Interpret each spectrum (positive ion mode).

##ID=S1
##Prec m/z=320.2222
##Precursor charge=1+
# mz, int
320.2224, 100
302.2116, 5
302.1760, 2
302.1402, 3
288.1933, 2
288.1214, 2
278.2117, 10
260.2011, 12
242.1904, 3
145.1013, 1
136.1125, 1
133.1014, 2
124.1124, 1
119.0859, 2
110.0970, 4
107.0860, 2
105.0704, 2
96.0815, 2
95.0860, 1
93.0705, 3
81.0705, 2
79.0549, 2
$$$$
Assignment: Composition C19H30NO3+; not identified further. (p = 1.00). It comes off at 4.6 min.
Fragment ions: 79.0549 C6H7+; 81.0705 C6H9+; 93.0705 C7H9+; 95.0860 C7H11+; 96.0815 C6H10N+; 105.0704 C8H9+; 107.0860 C8H11+; 110.0970 C7H12N+; 119.0859 C9H11+; 124.1124 C8H14N+; 136.1125 C9H14N+; 242.1904 C17H24N+ (C2H6O3 lost); 260.2011 C17H26NO+ (C2H4O2 lost); 278.2117 C17H28NO2+ (C2H2O lost); 302.2116 C19H28NO2+ (H2O lost); 320.2224 precursor

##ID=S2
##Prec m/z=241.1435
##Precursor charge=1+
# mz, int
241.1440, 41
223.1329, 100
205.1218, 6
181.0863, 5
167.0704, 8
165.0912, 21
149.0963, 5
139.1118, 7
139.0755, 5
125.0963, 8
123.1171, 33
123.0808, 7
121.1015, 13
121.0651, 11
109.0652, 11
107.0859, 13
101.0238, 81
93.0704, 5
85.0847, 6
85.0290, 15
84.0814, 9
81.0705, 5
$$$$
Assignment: C13H21O4+; most likely C13H20O4 as [M+H]+. No structure assigned. (p = 0.95). It comes off at 4.4 min.
Fragment ions: 81.0705 C6H9+; 85.0290 C4H5O2+; 93.0704 C7H9+; 101.0238 C4H5O3+; 107.0859 C8H11+; 109.0652 C7H9O+; 121.0651 C8H9O+; 121.1015 C9H13+; 123.0808 C8H11O+; 123.1171 C9H15+; 125.0963 C8H13O+; 139.0755 C8H11O2+; 139.1118 C9H15O+; 149.0963 C10H13O+ (C3H8O3 lost); 165.0912 C10H13O2+ (C3H8O2 lost); 167.0704 C9H11O3+ (C4H10O lost); 181.0863 C10H13O3+ (C3H8O lost); 223.1329 C13H19O3+ (H2O lost); 241.1440 precursor

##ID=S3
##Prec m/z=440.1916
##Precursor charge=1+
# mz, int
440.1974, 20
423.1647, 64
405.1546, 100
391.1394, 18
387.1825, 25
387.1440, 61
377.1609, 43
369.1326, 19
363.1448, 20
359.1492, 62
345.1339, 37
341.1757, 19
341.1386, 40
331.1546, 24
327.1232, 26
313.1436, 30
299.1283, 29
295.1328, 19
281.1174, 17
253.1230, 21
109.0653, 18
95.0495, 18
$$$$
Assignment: C21H30NO9+; most likely C21H26O9 as [M+NH4]+. No structure assigned. (p = 0.96). It comes off at 4.8 min.
Fragment ions: 95.0495 C6H7O+; 109.0653 C7H9O+; 281.1174 C18H17O3+; 299.1283 C18H19O4+; 313.1436 C19H21O4+; 327.1232 C19H19O5+; 331.1546 C19H23O5+; 341.1386 C20H21O5+ (CH9NO4 lost); 345.1339 C19H21O6+ (C2H9NO3 lost); 359.1492 C20H23O6+ (CH7NO3 lost); 363.1448 C19H23O7+ (C2H7NO2 lost); 377.1609 C20H25O7+ (CH5NO2 lost); 387.1440 C21H23O7+ (2 H2O + NH3 lost); 391.1394 C20H23O8+ (CH7NO lost); 405.1546 C21H25O8+ (H2O + NH3 lost); 440.1974 precursor

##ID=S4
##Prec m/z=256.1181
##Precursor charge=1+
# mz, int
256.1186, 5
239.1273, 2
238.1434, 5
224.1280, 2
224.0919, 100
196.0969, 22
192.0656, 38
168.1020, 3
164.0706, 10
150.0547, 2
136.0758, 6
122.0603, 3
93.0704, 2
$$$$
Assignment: C12H18NO5+; most likely C12H17NO5 as [M+H]+. No structure assigned. (p = 0.94). It comes off at 4.7 min.
Fragment ions: 136.0758 C8H10NO+; 164.0706 C9H10NO2+ (C3H8O3 lost); 192.0656 C10H10NO3+ (C2H8O2 lost); 196.0969 C10H14NO3+ (C2H4O2 lost); 224.0919 C11H14NO4+ (CH4O lost); 256.1186 precursor
Candidates for C12H17NO5 [M+H]+, with the chance of each: COC(=O)CCC1(C)C=C(CC(=O)OC)NC1=O, p=0.08; COC(=O)C=C1CNC(=O)C1(C)CCC(=O)OC, p=0.06; COC(=O)CCC1C(=O)NC2(C)OC(=O)CC12C, p=0.04; none of these, p=0.82

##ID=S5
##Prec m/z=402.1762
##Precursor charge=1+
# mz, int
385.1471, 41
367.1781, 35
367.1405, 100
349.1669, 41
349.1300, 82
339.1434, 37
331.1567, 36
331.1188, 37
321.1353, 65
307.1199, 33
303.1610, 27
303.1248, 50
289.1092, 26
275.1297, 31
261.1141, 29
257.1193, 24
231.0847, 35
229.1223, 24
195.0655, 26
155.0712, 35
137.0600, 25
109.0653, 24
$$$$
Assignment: C18H28NO9+; most likely C18H24O9 as [M+NH4]+. No structure assigned. (p = 0.93). It comes off at 4.4 min.
Fragment ions: 109.0653 C7H9O+; 137.0600 C8H9O2+; 155.0712 C8H11O3+; 195.0655 C10H11O4+; 229.1223 C15H17O2+; 275.1297 C16H19O4+; 321.1353 C17H21O6+ (CH7NO3 lost); 331.1188 C18H19O6+ (H9NO3 lost); 349.1300 C18H21O7+ (2 H2O + NH3 lost); 367.1405 C18H23O8+ (H2O + NH3 lost)

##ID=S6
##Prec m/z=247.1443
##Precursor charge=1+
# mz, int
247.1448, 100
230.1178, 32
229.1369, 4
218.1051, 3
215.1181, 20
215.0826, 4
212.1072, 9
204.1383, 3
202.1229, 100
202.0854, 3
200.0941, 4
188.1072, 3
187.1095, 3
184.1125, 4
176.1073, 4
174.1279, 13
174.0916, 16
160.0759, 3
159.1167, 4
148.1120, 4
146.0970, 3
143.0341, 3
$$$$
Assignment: Composition C14H19N2O2+; not identified further. (p = 1.00). It comes off at 5.0 min.
Fragment ions: 174.0916 C11H12NO+ (C3H7NO lost); 174.1279 C12H16N+ (C2H3NO2 lost); 176.1073 C11H14NO+ (C3H5NO lost); 202.1229 C13H16NO+ (CH3NO lost); 212.1072 C14H14NO+ (H2O + NH3 lost); 215.1181 C13H15N2O+ (CH4O lost); 230.1178 C14H16NO2+ (NH3 lost); 247.1448 precursor

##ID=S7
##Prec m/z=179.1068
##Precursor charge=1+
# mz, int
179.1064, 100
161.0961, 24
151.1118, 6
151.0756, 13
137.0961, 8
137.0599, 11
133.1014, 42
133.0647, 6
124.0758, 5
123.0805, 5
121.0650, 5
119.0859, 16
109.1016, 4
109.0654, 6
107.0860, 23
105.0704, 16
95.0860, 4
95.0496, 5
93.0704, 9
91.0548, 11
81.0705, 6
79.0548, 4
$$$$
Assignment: Composition C11H15O2+; not identified further. (p = 1.00). It comes off at 4.9 min.
Fragment ions: 79.0548 C6H7+; 81.0705 C6H9+ (C5H6O2 lost); 91.0548 C7H7+ (C4H8O2 lost); 93.0704 C7H9+ (C4H6O2 lost); 95.0496 C6H7O+ (C5H8O lost); 95.0860 C7H11+ (C4H4O2 lost); 105.0704 C8H9+ (C3H6O2 lost); 107.0860 C8H11+ (C3H4O2 lost); 109.0654 C7H9O+ (C4H6O lost); 109.1016 C8H13+ (C3H2O2 lost); 119.0859 C9H11+ (C2H4O2 lost); 121.0650 C8H9O+ (C3H6O lost); 123.0805 C8H11O+ (C3H4O lost); 133.0647 C9H9O+ (C2H6O lost); 137.0599 C8H9O2+ (C3H6 lost); 137.0961 C9H13O+ (C2H2O lost); 151.0756 C9H11O2+ (C2H4 lost); 151.1118 C10H15O+ (CO lost); 161.0961 C11H13O+ (H2O lost); 179.1064 precursor

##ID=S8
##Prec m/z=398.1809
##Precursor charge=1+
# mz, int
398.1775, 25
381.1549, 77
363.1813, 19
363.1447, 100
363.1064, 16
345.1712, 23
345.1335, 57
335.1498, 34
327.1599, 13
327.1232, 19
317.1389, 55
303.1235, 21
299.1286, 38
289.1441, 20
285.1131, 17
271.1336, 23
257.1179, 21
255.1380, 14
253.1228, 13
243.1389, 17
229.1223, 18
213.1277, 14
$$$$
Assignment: C19H28NO8+; most likely C19H24O8 as [M+NH4]+. No structure assigned. (p = 0.98). It comes off at 4.4 min.
Fragment ions: 213.1277 C15H17O+; 229.1223 C15H17O2+; 243.1389 C16H19O2+; 253.1228 C17H17O2+; 255.1380 C17H19O2+; 257.1179 C16H17O3+; 271.1336 C17H19O3+; 285.1131 C17H17O4+; 289.1441 C17H21O4+; 299.1286 C18H19O4+ (CH9NO4 lost); 303.1235 C17H19O5+ (C2H9NO3 lost); 317.1389 C18H21O5+ (CH7NO3 lost); 327.1232 C19H19O5+ (H9NO3 lost); 335.1498 C18H23O6+ (CH5NO2 lost); 345.1335 C19H21O6+ (2 H2O + NH3 lost); 363.1447 C19H23O7+ (H2O + NH3 lost); 381.1549 C19H25O8+ (NH3 lost); 398.1775 precursor

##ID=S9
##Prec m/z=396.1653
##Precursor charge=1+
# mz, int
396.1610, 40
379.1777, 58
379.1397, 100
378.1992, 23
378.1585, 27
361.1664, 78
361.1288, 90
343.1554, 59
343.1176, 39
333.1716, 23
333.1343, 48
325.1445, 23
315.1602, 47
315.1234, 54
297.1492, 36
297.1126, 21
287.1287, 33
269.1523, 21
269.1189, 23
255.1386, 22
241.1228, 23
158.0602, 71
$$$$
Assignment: Composition C19H26NO8+; not identified further. (p = 0.99). It comes off at 4.7 min.
Fragment ions: 158.0602 C10H8NO+; 241.1228 C16H17O2+; 255.1386 C17H19O2+; 269.1189 C17H17O3+; 287.1287 C17H19O4+; 297.1126 C18H17O4+ (CH9NO4 lost); 315.1234 C18H19O5+ (CH7NO3 lost); 333.1343 C18H21O6+ (CH5NO2 lost); 361.1288 C19H21O7+ (H2O + NH3 lost); 379.1397 C19H23O8+ (NH3 lost)

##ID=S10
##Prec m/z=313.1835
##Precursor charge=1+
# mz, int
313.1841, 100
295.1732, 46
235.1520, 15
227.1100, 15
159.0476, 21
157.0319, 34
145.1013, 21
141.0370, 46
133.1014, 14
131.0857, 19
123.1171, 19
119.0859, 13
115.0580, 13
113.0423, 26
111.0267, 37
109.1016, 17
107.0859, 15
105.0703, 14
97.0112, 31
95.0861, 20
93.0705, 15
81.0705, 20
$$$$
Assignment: The ion is best explained as C17H29O3S+. It comes off at 4.5 min.
Fragment ions: 81.0705 C6H9+; 93.0705 C7H9+; 95.0861 C7H11+; 97.0112 C5H5S+; 105.0703 C8H9+; 107.0859 C8H11+; 109.1016 C8H13+; 111.0267 C6H7S+; 113.0423 C6H9S+; 115.0580 C6H11S+; 119.0859 C9H11+; 123.1171 C9H15+; 131.0857 C10H11+; 141.0370 C7H9OS+; 157.0319 C7H9O2S+; 159.0476 C7H11O2S+; 227.1100 C12H19O2S+ (C5H10O lost); 235.1520 C15H23S+ (C2H6O3 lost); 295.1732 C17H27O2S+ (H2O lost); 313.1841 precursor

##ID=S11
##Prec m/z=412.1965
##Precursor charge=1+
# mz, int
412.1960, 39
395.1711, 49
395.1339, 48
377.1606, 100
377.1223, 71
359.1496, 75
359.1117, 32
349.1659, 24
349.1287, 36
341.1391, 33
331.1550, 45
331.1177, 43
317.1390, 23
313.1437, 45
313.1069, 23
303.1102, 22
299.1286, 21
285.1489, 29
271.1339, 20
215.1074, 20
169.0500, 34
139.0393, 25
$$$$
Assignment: C20H30NO8+; most likely C20H26O8 as [M+NH4]+. No structure assigned. (p = 0.97). It comes off at 4.4 min.
Fragment ions: 139.0393 C7H7O3+; 169.0500 C8H9O4+; 215.1074 C14H15O2+; 271.1339 C17H19O3+; 285.1489 C18H21O3+; 299.1286 C18H19O4+; 313.1437 C19H21O4+ (CH9NO4 lost); 317.1390 C18H21O5+ (C2H9NO3 lost); 331.1177 C18H19O6+ (C2H11NO2 lost); 331.1550 C19H23O5+ (CH7NO3 lost); 341.1391 C20H21O5+ (H9NO3 lost); 349.1287 C18H21O7+ (C2H9NO lost); 349.1659 C19H25O6+ (CH5NO2 lost); 359.1496 C20H23O6+ (2 H2O + NH3 lost); 377.1606 C20H25O7+ (H2O + NH3 lost); 395.1711 C20H27O8+ (NH3 lost); 412.1960 precursor

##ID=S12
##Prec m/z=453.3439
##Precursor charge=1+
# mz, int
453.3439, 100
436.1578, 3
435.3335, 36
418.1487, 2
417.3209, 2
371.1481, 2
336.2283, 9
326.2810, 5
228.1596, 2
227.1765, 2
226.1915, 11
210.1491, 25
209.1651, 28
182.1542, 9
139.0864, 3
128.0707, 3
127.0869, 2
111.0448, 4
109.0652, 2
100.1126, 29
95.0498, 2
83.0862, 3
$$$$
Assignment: Composition C24H45N4O4+; not identified further. Class: Lactams. (p = 1.00). It comes off at 4.7 min.
Fragment ions: 83.0862 C6H11+; 95.0498 C6H7O+; 100.1126 C6H14N+; 109.0652 C7H9O+; 111.0448 C6H7O2+; 127.0869 C6H11N2O+; 128.0707 C6H10NO2+; 139.0864 C7H11N2O+; 182.1542 C11H20NO+; 209.1651 C12H21N2O+; 210.1491 C12H20NO2+; 226.1915 C12H24N3O+; 227.1765 C12H23N2O2+; 228.1596 C12H22NO3+; 326.2810 C18H36N3O2+; 336.2283 C18H30N3O3+; 435.3335 C24H43N4O3+ (H2O lost); 453.3439 precursor

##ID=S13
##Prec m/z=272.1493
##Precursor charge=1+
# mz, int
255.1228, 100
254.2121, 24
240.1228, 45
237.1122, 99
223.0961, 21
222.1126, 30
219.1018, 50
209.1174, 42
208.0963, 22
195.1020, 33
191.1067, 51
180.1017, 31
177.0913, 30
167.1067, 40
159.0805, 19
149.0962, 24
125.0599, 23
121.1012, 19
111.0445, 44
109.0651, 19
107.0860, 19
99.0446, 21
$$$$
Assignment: Composition C13H22NO5+; not identified further. (p = 1.00). It comes off at 4.8 min.
Fragment ions: 99.0446 C5H7O2+; 107.0860 C8H11+; 109.0651 C7H9O+; 111.0445 C6H7O2+; 121.1012 C9H13+; 125.0599 C7H9O2+; 149.0962 C10H13O+; 159.0805 C11H11O+; 167.1067 C10H15O2+; 177.0913 C11H13O2+ (C2H9NO3 lost); 180.1017 C10H14NO2+ (C3H8O3 lost); 191.1067 C12H15O2+ (CH7NO3 lost); 195.1020 C11H15O3+ (C2H7NO2 lost); 209.1174 C12H17O3+ (CH5NO2 lost); 219.1018 C13H15O3+ (2 H2O + NH3 lost); 222.1126 C12H16NO3+ (CH6O2 lost); 237.1122 C13H17O4+ (H2O + NH3 lost); 255.1228 C13H19O5+ (NH3 lost)

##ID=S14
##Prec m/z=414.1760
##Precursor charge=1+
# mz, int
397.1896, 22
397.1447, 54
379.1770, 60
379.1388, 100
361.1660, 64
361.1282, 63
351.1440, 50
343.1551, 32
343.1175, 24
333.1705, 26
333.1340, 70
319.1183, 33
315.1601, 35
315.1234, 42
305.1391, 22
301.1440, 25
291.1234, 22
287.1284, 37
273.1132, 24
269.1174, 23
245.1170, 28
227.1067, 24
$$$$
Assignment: C19H28NO9+; most likely C19H24O9 as [M+NH4]+. No structure assigned. (p = 0.97). It comes off at 4.7 min.
Fragment ions: 227.1067 C15H15O2+; 269.1174 C17H17O3+; 273.1132 C16H17O4+; 287.1284 C17H19O4+; 291.1234 C16H19O5+; 301.1440 C18H21O4+; 305.1391 C17H21O5+; 315.1234 C18H19O5+ (CH9NO4 lost); 319.1183 C17H19O6+ (C2H9NO3 lost); 333.1340 C18H21O6+ (CH7NO3 lost); 351.1440 C18H23O7+ (CH5NO2 lost); 379.1388 C19H23O8+ (H2O + NH3 lost)

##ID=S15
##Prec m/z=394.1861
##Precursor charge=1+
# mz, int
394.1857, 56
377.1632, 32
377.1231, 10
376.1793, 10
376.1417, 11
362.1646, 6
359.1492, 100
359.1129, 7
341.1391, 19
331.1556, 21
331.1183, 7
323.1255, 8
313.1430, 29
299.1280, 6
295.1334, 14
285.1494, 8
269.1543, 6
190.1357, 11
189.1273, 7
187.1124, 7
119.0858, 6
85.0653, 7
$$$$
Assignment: C20H28NO7+; most likely C20H24O7 as [M+NH4]+. No structure assigned. (p = 0.94). It comes off at 4.6 min.
Fragment ions: 85.0653 C5H9O+; 119.0858 C9H11+; 187.1124 C13H15O+; 189.1273 C13H17O+; 190.1357 C13H18O+•; 269.1543 C18H21O2+; 285.1494 C18H21O3+; 295.1334 C19H19O3+ (CH9NO4 lost); 299.1280 C18H19O4+ (C2H9NO3 lost); 331.1183 C18H19O6+ (C2H9NO lost); 331.1556 C19H23O5+ (CH5NO2 lost); 341.1391 C20H21O5+ (2 H2O + NH3 lost); 359.1492 C20H23O6+ (H2O + NH3 lost); 394.1857 precursor

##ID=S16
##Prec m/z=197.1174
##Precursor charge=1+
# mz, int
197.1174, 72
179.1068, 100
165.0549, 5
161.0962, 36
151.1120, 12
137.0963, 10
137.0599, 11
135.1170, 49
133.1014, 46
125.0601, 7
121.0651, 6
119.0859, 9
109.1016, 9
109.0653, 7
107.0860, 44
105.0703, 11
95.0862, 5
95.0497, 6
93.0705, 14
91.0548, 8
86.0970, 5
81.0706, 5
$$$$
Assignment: Level 2: Loliolide | C11H16O3 | [M+H]+ | OC1CC(C)(C)C2=CC(=O)OC2(C)C1. Class: Organoheterocyclic compounds > Benzofurans. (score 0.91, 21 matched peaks). It comes off at 4.5 min.
Fragment ions: 81.0706 C6H9+; 91.0548 C7H7+; 93.0705 C7H9+; 95.0497 C6H7O+; 95.0862 C7H11+; 105.0703 C8H9+ (C3H8O3 lost); 107.0860 C8H11+ (C3H6O3 lost); 109.0653 C7H9O+ (C4H8O2 lost); 109.1016 C8H13+ (C3H4O3 lost); 119.0859 C9H11+ (C2H6O3 lost); 121.0651 C8H9O+ (C3H8O2 lost); 135.1170 C10H15+ (CH2O3 lost); 137.0599 C8H9O2+ (C3H8O lost); 137.0963 C9H13O+ (C2H4O2 lost); 151.1120 C10H15O+ (CH2O2 lost); 161.0962 C11H13O+ (2 H2O lost); 179.1068 C11H15O2+ (H2O lost); 197.1174 precursor

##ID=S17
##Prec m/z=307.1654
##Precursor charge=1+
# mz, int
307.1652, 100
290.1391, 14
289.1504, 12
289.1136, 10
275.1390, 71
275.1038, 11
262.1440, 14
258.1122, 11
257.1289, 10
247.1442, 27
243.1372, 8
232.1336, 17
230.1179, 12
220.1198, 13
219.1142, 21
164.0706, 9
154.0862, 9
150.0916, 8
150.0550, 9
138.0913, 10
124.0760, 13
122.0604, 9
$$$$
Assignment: Composition C16H23N2O4+; not identified further. (p = 0.98). It comes off at 4.7 min.
Fragment ions: 122.0604 C7H8NO+; 124.0760 C7H10NO+; 138.0913 C8H12NO+; 150.0550 C8H8NO2+; 150.0916 C9H12NO+; 154.0862 C8H12NO2+; 164.0706 C9H10NO2+; 219.1142 C12H15N2O2+ (C4H8O2 lost); 230.1179 C14H16NO2+ (C2H7NO2 lost); 232.1336 C14H18NO2+ (C2H5NO2 lost); 247.1442 C14H19N2O2+ (C2H4O2 lost); 257.1289 C15H17N2O2+ (CH6O2 lost); 262.1440 C15H20NO3+ (CH3NO lost); 275.1390 C15H19N2O3+ (CH4O lost); 290.1391 C16H20NO4+ (NH3 lost); 307.1652 precursor

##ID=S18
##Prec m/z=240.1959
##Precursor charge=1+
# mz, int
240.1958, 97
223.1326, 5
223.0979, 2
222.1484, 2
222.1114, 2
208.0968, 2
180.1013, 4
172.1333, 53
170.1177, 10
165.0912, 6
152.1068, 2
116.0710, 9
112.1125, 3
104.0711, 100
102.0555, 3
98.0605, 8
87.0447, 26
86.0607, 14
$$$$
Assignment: Composition C14H26NO2+; not identified further. (p = 1.00). It comes off at 4.9 min.
Fragment ions: 86.0607 C4H8NO+; 87.0447 C4H7O2+; 98.0605 C5H8NO+; 104.0711 C4H10NO2+; 116.0710 C5H10NO2+; 170.1177 C9H16NO2+ (C5H10 lost); 172.1333 C9H18NO2+ (C5H8 lost); 240.1958 precursor

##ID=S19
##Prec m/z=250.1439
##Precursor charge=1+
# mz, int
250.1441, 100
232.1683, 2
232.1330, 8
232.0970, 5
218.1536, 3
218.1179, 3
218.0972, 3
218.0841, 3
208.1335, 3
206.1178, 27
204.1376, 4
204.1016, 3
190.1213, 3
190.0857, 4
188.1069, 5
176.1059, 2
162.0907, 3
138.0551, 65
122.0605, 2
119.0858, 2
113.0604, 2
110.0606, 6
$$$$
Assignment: Composition C14H20NO3+; not identified further. (p = 0.99). It comes off at 4.8 min.
Fragment ions: 110.0606 C6H8NO+; 138.0551 C7H8NO2+; 188.1069 C12H14NO+ (C2H6O2 lost); 206.1178 C12H16NO2+ (C2H4O lost); 208.1335 C12H18NO2+ (C2H2O lost); 218.1179 C13H16NO2+ (CH4O lost); 232.1330 C14H18NO2+ (H2O lost); 250.1441 precursor

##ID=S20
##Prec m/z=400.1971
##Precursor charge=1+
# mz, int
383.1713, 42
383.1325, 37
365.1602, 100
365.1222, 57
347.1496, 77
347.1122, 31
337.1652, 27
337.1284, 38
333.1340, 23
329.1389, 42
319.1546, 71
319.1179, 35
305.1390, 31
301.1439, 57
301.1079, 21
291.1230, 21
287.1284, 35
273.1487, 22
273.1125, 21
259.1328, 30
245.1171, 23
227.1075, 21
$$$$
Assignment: C19H30NO8+; most likely C19H26O8 as [M+NH4]+. No structure assigned. (p = 0.98). It comes off at 4.8 min.
Fragment ions: 273.1125 C16H17O4+; 273.1487 C17H21O3+; 287.1284 C17H19O4+; 291.1230 C16H19O5+; 301.1079 C17H17O5+ (C2H13NO3 lost); 301.1439 C18H21O4+ (CH9NO4 lost); 305.1390 C17H21O5+ (C2H9NO3 lost); 319.1179 C17H19O6+ (C2H11NO2 lost); 319.1546 C18H23O5+ (CH7NO3 lost); 329.1389 C19H21O5+ (H9NO3 lost); 333.1340 C18H21O6+ (CH9NO2 lost); 337.1284 C17H21O7+ (C2H9NO lost); 337.1652 C18H25O6+ (CH5NO2 lost); 347.1496 C19H23O6+ (2 H2O + NH3 lost); 365.1602 C19H25O7+ (H2O + NH3 lost); 383.1713 C19H27O8+ (NH3 lost)

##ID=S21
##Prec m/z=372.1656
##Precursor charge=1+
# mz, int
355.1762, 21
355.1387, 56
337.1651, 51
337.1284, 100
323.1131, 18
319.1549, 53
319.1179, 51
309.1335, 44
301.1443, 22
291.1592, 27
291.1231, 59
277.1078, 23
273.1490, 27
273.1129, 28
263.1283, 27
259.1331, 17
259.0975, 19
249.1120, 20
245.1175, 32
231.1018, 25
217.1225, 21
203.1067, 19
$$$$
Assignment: C17H26NO8+; most likely C17H22O8 as [M+NH4]+. No structure assigned. (p = 0.97). It comes off at 4.8 min.
Fragment ions: 203.1067 C13H15O2+; 217.1225 C14H17O2+; 231.1018 C14H15O3+; 245.1175 C15H17O3+; 249.1120 C14H17O4+; 259.0975 C15H15O4+; 259.1331 C16H19O3+; 263.1283 C15H19O4+; 273.1129 C16H17O4+ (CH9NO4 lost); 277.1078 C15H17O5+ (C2H9NO3 lost); 291.1231 C16H19O5+ (CH7NO3 lost); 309.1335 C16H21O6+ (CH5NO2 lost); 319.1179 C17H19O6+ (2 H2O + NH3 lost); 323.1131 C16H19O7+ (CH7NO lost); 337.1284 C17H21O7+ (H2O + NH3 lost)

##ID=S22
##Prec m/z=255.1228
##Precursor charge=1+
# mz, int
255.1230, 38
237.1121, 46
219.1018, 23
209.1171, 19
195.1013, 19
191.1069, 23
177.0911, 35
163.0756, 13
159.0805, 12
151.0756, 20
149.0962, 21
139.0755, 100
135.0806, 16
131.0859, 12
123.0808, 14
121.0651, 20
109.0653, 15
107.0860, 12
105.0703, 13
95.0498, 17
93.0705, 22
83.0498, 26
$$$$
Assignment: C13H19O5+; most likely C13H18O5 as [M+H]+. No structure assigned. (p = 0.89). It comes off at 4.7 min.
Fragment ions: 83.0498 C5H7O+; 93.0705 C7H9+; 95.0498 C6H7O+; 105.0703 C8H9+; 107.0860 C8H11+; 109.0653 C7H9O+; 121.0651 C8H9O+; 123.0808 C8H11O+; 131.0859 C10H11+; 135.0806 C9H11O+; 139.0755 C8H11O2+; 149.0962 C10H13O+; 151.0756 C9H11O2+; 159.0805 C11H11O+ (C2H8O4 lost); 163.0756 C10H11O2+ (C3H8O3 lost); 177.0911 C11H13O2+ (C2H6O3 lost); 191.1069 C12H15O2+ (CH2O2 + H2O lost); 195.1013 C11H15O3+ (C2H4O2 lost); 209.1171 C12H17O3+ (CH2O2 lost); 219.1018 C13H15O3+ (2 H2O lost); 237.1121 C13H17O4+ (H2O lost); 255.1230 precursor

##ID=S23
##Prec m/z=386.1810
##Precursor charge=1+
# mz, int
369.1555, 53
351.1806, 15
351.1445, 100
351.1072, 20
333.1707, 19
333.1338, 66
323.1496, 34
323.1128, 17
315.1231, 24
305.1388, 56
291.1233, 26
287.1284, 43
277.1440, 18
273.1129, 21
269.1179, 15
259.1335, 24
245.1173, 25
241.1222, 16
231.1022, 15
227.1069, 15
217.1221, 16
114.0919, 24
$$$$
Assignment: Composition C18H28NO8+; not identified further. (p = 1.00). It comes off at 4.5 min.
Fragment ions: 217.1221 C14H17O2+; 227.1069 C15H15O2+; 241.1222 C16H17O2+; 245.1173 C15H17O3+; 259.1335 C16H19O3+; 269.1179 C17H17O3+; 273.1129 C16H17O4+; 277.1440 C16H21O4+; 287.1284 C17H19O4+ (CH9NO4 lost); 291.1233 C16H19O5+ (C2H9NO3 lost); 305.1388 C17H21O5+ (CH7NO3 lost); 315.1231 C18H19O5+ (H9NO3 lost); 323.1128 C16H19O7+ (C2H9NO lost); 323.1496 C17H23O6+ (CH5NO2 lost); 333.1338 C18H21O6+ (2 H2O + NH3 lost); 351.1445 C18H23O7+ (H2O + NH3 lost); 369.1555 C18H25O8+ (NH3 lost)

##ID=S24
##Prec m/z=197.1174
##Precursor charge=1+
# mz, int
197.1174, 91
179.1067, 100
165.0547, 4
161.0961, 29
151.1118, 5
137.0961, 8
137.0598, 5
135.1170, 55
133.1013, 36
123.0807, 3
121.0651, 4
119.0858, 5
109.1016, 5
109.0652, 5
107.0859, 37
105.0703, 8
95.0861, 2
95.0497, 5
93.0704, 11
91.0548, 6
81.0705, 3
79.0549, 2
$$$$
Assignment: [M+H]+ of Loliolide (C11H16O3); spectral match. CC1(C)CC(O)CC2(C)OC(=O)C=C12. Compound class: Benzofurans. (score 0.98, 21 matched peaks). It comes off at 5.0 min.
Fragment ions: 79.0549 C6H7+; 81.0705 C6H9+; 91.0548 C7H7+; 93.0704 C7H9+; 95.0497 C6H7O+; 95.0861 C7H11+; 105.0703 C8H9+ (C3H8O3 lost); 107.0859 C8H11+ (C3H6O3 lost); 109.0652 C7H9O+ (C4H8O2 lost); 109.1016 C8H13+ (C3H4O3 lost); 119.0858 C9H11+ (C2H6O3 lost); 121.0651 C8H9O+ (C3H8O2 lost); 123.0807 C8H11O+ (C3H6O2 lost); 135.1170 C10H15+ (CH2O3 lost); 137.0598 C8H9O2+ (C3H8O lost); 137.0961 C9H13O+ (C2H4O2 lost); 151.1118 C10H15O+ (CH2O2 lost); 161.0961 C11H13O+ (2 H2O lost); 179.1067 C11H15O2+ (H2O lost); 197.1174 precursor

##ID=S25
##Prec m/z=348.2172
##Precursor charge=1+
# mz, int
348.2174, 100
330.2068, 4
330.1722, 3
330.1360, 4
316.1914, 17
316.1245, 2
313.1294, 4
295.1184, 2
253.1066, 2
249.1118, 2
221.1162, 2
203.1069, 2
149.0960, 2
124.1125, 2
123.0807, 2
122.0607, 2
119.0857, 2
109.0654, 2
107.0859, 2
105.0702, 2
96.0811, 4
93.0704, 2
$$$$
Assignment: Composition C20H30NO4+; not identified further. (p = 0.97). It comes off at 4.9 min.
Fragment ions: 93.0704 C7H9+; 96.0811 C6H10N+; 105.0702 C8H9+; 107.0859 C8H11+; 109.0654 C7H9O+; 119.0857 C9H11+; 122.0607 C7H8NO+; 123.0807 C8H11O+; 124.1125 C8H14N+; 149.0960 C10H13O+; 203.1069 C13H15O2+; 316.1914 C19H26NO3+ (CH4O lost); 330.2068 C20H28NO3+ (H2O lost); 348.2174 precursor

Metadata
Source given for the study: environmental samples
MS platform: Q Exactive
Run details: material: seawater dissolved organic matter; setting: California Current Ecosystem, open ocean; extract: solid-phase extraction, PPL cartridge
Project: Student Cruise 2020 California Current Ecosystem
